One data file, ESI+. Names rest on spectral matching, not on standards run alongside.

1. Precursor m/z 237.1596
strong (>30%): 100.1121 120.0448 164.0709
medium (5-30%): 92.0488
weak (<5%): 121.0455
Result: [M+H]+ of Procaine (C13H20N2O2); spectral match. CCN(CC)CCOC(=O)c1ccc(N)cc1. It comes off at 22 s.
Fragment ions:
  m/z 92.0488 C6H6N+ (C7H15NO2 lost)
  m/z 100.1121 C6H14N+ (C7H7NO2 lost)
  m/z 120.0448 C7H6NO+ (*C(=O)c1ccc(N)cc1)
  m/z 164.0709 C9H10NO2+ (*CCOC(=O)c1ccc(N)cc1)

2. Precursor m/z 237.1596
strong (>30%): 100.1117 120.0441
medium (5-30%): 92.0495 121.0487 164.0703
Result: Procaine, C13H20N2O2, [M+H]+, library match (level 2). SMILES CCN(CC)CCOC(=O)c1ccc(N)cc1. It comes off at 22 s.
Fragment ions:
  m/z 92.0495 C6H6N+ (C7H15NO2 lost)
  m/z 100.1117 C6H14N+ (C7H7NO2 lost)
  m/z 120.0441 C7H6NO+ (*C(=O)c1ccc(N)cc1)
  m/z 164.0703 C9H10NO2+ (*CCOC(=O)c1ccc(N)cc1)

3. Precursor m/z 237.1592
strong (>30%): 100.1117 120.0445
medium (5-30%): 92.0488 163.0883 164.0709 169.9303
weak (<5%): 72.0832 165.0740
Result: Putatively Procaine (C13H20N2O2, [M+H]+): CCN(CC)CCOC(=O)c1ccc(N)cc1. It comes off at 23 s.
Fragment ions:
  m/z 92.0488 C6H6N+ (C7H15NO2 lost)
  m/z 100.1117 C6H14N+ (C7H7NO2 lost)
  m/z 120.0445 C7H6NO+ (*C(=O)c1ccc(N)cc1)
  m/z 164.0709 C9H10NO2+ (*CCOC(=O)c1ccc(N)cc1)

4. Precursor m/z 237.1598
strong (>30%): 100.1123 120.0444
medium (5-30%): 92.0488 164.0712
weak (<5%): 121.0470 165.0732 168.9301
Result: Procaine, C13H20N2O2, [M+H]+, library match (level 2). SMILES CCN(CC)CCOC(=O)c1ccc(N)cc1. It comes off at 25 s.
Fragment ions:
  m/z 92.0488 C6H6N+ (C7H15NO2 lost)
  m/z 100.1123 C6H14N+ (C7H7NO2 lost)
  m/z 120.0444 C7H6NO+ (*C(=O)c1ccc(N)cc1)
  m/z 164.0712 C9H10NO2+ (*CCOC(=O)c1ccc(N)cc1)

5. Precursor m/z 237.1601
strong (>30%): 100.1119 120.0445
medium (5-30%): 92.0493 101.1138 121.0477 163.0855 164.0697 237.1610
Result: C13H20N2O2, seen as [M+H]+. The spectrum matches Procaine, N(CC)(CC)CCOC(=O)c1ccc(N)cc1 (MSI level 2). It comes off at 25 s.
Fragment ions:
  m/z 92.0493 C6H6N+ (C7H15NO2 lost)
  m/z 100.1119 C6H14N+ (C7H7NO2 lost)
  m/z 120.0445 C7H6NO+ (*C(=O)c1ccc(N)cc1)
  m/z 164.0697 C9H10NO2+ (*CCOC(=O)c1ccc(N)cc1)
  m/z 237.1610 C13H21N2O2+ (precursor)

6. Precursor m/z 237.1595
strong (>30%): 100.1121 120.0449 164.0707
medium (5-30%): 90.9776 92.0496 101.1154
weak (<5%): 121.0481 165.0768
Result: [M+H]+, C13H20N2O2, CCN(CC)CCOC(=O)c1ccc(N)cc1, Procaine [level 2]. It comes off at 26 s.
Fragment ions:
  m/z 92.0496 C6H6N+ (C7H15NO2 lost)
  m/z 100.1121 C6H14N+ (C7H7NO2 lost)
  m/z 120.0449 C7H6NO+ (*C(=O)c1ccc(N)cc1)
  m/z 164.0707 C9H10NO2+ (*CCOC(=O)c1ccc(N)cc1)

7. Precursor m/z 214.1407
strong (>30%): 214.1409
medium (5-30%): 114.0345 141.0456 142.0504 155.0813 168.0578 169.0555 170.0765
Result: No annotation. It comes off at 31 s.

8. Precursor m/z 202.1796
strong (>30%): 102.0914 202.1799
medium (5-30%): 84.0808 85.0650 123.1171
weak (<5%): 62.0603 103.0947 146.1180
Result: Level 2: 4-Hydroxy-1-(2-hydroxyethyl)-2,2,6,6-tetramethylpiperidine | C11H23NO2 | [M+H]+ | CC1(C)CC(O)CC(C)(C)N1CCO. It comes off at 32 s.
Fragment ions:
  m/z 84.0808 C5H10N+ tetrahydropyridinium (piperidine type)
  m/z 85.0650 C5H9O+ (C6H15NO lost)
  m/z 102.0914 C5H12NO+ (C6H12O lost)
  m/z 123.1171 C9H15+ (C2H9NO2 lost)
  m/z 146.1180 C7H16NO2+ (C4H8 lost)
  m/z 202.1799 C11H24NO2+ (precursor)

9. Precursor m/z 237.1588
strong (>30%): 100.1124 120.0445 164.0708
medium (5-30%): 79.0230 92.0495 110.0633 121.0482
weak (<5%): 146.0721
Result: Neutral formula C13H20N2O2 ([M+H]+); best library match Procaine, SMILES CCN(CC)CCOC(=O)c1ccc(N)cc1. It comes off at 32 s.
Fragment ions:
  m/z 92.0495 C6H6N+ (C7H15NO2 lost)
  m/z 100.1124 C6H14N+ (C7H7NO2 lost)
  m/z 120.0445 C7H6NO+ (*C(=O)c1ccc(N)cc1)
  m/z 164.0708 C9H10NO2+ (*CCOC(=O)c1ccc(N)cc1)

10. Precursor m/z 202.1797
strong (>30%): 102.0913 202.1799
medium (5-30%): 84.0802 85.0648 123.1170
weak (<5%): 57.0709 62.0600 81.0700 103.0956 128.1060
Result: Level 2: 4-Hydroxy-1-(2-hydroxyethyl)-2,2,6,6-tetramethylpiperidine | C11H23NO2 | [M+H]+ | CC1(C)CC(O)CC(C)(C)N1CCO. It comes off at 33 s.
Fragment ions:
  m/z 81.0700 C6H9+ (C5H15NO2 lost)
  m/z 84.0802 C5H10N+ tetrahydropyridinium (piperidine type)
  m/z 85.0648 C5H9O+ (C6H15NO lost)
  m/z 102.0913 C5H12NO+ (C6H12O lost)
  m/z 123.1170 C9H15+ (C2H9NO2 lost)
  m/z 128.1060 C7H14NO+ (C4H10O lost)
  m/z 202.1799 C11H24NO2+ (precursor)

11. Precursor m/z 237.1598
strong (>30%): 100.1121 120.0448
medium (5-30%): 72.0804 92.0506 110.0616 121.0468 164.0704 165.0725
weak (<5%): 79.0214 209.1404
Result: C13H20N2O2, seen as [M+H]+. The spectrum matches Procaine, CCN(CC)CCOC(=O)c1ccc(N)cc1 (MSI level 2). It comes off at 33 s.
Fragment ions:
  m/z 72.0804 C4H10N+ (*N(CC)CC)
  m/z 100.1121 C6H14N+ (C7H7NO2 lost)
  m/z 120.0448 C7H6NO+ (*C(=O)c1ccc(N)cc1)
  m/z 164.0704 C9H10NO2+ (*CCOC(=O)c1ccc(N)cc1)

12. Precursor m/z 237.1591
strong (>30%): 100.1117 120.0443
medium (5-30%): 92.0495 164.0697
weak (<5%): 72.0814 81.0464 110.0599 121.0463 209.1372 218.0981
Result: [M+H]+, C13H20N2O2, CCN(CC)CCOC(=O)c1ccc(N)cc1, Procaine [level 2]. It comes off at 33 s.
Fragment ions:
  m/z 72.0814 C4H10N+ (*N(CC)CC)
  m/z 92.0495 C6H6N+ (C7H15NO2 lost)
  m/z 100.1117 C6H14N+ (C7H7NO2 lost)
  m/z 120.0443 C7H6NO+ (*C(=O)c1ccc(N)cc1)
  m/z 164.0697 C9H10NO2+ (*CCOC(=O)c1ccc(N)cc1)

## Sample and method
Source: Streptomyces sp. BRA-346
Instrument: ESI-qQTOF Impact II
This injection: medium: A1 medium; treatment: procaine; dose: 100 uM
Dataset: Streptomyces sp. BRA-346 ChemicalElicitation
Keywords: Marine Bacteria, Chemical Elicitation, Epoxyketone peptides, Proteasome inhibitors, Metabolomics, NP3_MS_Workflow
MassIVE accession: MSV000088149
